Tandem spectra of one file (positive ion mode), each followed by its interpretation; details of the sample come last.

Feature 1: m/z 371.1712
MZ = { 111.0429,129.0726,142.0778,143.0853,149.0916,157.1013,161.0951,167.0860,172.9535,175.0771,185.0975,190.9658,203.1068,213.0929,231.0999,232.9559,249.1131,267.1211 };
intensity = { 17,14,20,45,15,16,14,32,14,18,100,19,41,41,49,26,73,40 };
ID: The ion is C18H27O8+. (p = 0.90). Retention time: 116 s.

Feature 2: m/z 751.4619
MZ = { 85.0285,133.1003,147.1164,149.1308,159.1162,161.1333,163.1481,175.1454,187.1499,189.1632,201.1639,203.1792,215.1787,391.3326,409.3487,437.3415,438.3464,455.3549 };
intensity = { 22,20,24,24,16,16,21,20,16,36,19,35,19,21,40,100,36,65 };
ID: [M+H]+ of C41H66O12: alpha-Hederin, CC1OC(OC2C(OC3CCC4(C)C(CCC5(C)C4CC=C4C6CC(C)(C)CCC6(C(=O)O)CCC45C)C3(C)CO)OCC(O)C2O)C(O)C(O)C1O, or an isomer much like it. (p = 0.96). Retention time: 205 s.
Ranked candidates for C41H66O12 [M+H]+: alpha-Hederin, CC1OC(OC2C(OC3CCC4(C)C(CCC5(C)C4CC=C4C6CC(C)(C)CCC6(C(=O)O)CCC45C)C3(C)CO)OCC(O)C2O)C(O)C(O)C1O, p=0.43; Pulchinenoside A, C=C(C)C1CCC2(C(=O)O)CCC3(C)C(CCC4C5(C)CCC(OC6OCC(O)C(O)C6OC6OC(C)C(O)C(O)C6O)C(C)(CO)C5CCC43C)C12, p=0.07; CC1OC(OC2COC(OC3CCC4(C)C(CCC5(C)C4CC=C4C6CC(C)(C)CCC6(C(=O)O)CCC45C)C3(C)CO)C(O)C2O)C(O)C(O)C1O, p=0.04; not listed, p=0.46

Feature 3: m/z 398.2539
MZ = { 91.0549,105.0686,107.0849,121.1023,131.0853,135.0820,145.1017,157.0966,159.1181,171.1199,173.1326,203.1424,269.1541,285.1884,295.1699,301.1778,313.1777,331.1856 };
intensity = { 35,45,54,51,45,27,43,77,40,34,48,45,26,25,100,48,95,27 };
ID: The ion is C21H36NO6+. (p = 0.98). Retention time: 183 s.

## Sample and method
Instrument: Maxis II HD Bruker q-TOF
Study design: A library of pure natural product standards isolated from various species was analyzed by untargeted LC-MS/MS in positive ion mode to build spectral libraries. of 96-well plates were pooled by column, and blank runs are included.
Run details: run type: standard
Study: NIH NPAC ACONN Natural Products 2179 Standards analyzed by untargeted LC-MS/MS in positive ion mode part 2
